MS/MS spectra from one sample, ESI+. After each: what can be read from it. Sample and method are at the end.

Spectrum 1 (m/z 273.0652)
tall [above 25% of base peak]: 125.0042 / 126.0117 [C4H4N3S+]
medium [5-25%]: 99.0018 [C3H3N2S+] / 127.0004 / 127.0129 / 140.9985 / 144.0237 [C4H6N3OS+]
short [below 5%]: 83.9904 / 97.9971 / 128.0079 / 138.0127 / 156.0196
Result: Ion C9H13N4O4S+, likely [M+H]+ of C9H12N4O4S; structure open. Estimated probability 0.95. It comes off at 0.8 min.
Ranked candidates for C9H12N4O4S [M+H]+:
  19% CON=C(C(=O)NC(C)C(=O)O)c1csc(N)n1 (in silico)
  81% not listed

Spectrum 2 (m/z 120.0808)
tall [above 25% of base peak]: 91.0534 [C7H7+] / 103.0547 [C8H7+]
medium [5-25%]: 102.0464 / 104.0551 / 118.0643 / 120.0823 [C8H10N+ (precursor)]
short [below 5%]: 93.0757
Result: The ion is C8H10N+. Estimated probability 1.00. It comes off at 0.5 min.

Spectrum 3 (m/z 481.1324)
tall [above 25% of base peak]: 126.0110 [C4H4N3S+] / 152.0167 [C7H6NOS+] / 166.0304 / 197.0492 / 201.0443 / 209.0126 [C7H5N4O2S+] / 241.0386
medium [5-25%]: 86.0953 [C5H12N+] / 92.0525 [C3H10NS+] / 97.0104 [C5H5S+] / 124.0201 / 125.0052 / 140.9987 / 144.0235 [C4H6N3OS+] / 153.0206 / 156.0223 [C5H6N3OS+] / 167.0287 [C7H7N2OS+] / 170.0281 [C7H8NO2S+] / 181.0173 / 198.0551 / 202.0485 / 210.0209 / 211.0231 / 224.0625 / 242.0385 / 283.0328 / 324.0587 [C12H14N5O2S2+] / 396.0369
Result: The ion is C19H25N6O5S2+. Estimated probability 0.99. It comes off at 0.4 min.

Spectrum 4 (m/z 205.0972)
tall [above 25% of base peak]: 115.0542 [C9H7+] / 118.0653 [C8H8N+ (piece *c1c[nH]c2ccccc12)] / 132.0805 [C9H10N+ (piece *Cc1c[nH]c2ccccc12)] / 143.0724 / 144.0809 [C10H10N+] / 146.0601 [C9H8NO+]
medium [5-25%]: 91.0547 [C7H7+] / 117.0584 / 119.0690 / 130.0652 [C9H8N+ indolylmethyl (quinolinium)] / 142.0648 [C10H8N+] / 159.0920 [C10H11N2+ tryptophan immonium] / 170.0598 [C11H8NO+] / 188.0695 [C11H10NO2+]
short [below 5%]: 103.0556 / 116.0592 / 131.0694 / 133.0838 / 145.0851 / 147.0633 / 160.0745 / 171.0637
Result: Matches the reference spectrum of Tryptophan. Formula C11H12N2O2, ion [M+H]+, structure NC(Cc1c[nH]c2ccccc12)C(=O)O. (Indoles and derivatives). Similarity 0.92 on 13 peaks. It comes off at 0.8 min.

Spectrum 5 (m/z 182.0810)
tall [above 25% of base peak]: 91.0545 [C7H7+ benzyl/tropylium] / 95.0483 [C6H7O+ (piece *c1ccc(O)cc1)] / 107.0491 [C7H7O+ hydroxybenzyl] / 119.0504 [C8H7O+] / 123.0434 [C7H7O2+] / 136.0776 [C8H10NO+ tyrosine immonium]
medium [5-25%]: 92.0585 / 96.0480 / 103.0560 [C8H7+] / 117.0575 / 118.0659 [C8H8N+] / 120.0533 / 137.0789 / 147.0454 [C9H7O2+]
Result: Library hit: Tyrosine; C9H11NO3; [M+H]+; NC(Cc1ccc(O)cc1)C(=O)O. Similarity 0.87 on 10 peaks. It comes off at 0.4 min.

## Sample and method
Organism or sample type: Homo sapiens
MS platform: maXis
Material: plasma
Title: S aureus infection biomarkers
MassIVE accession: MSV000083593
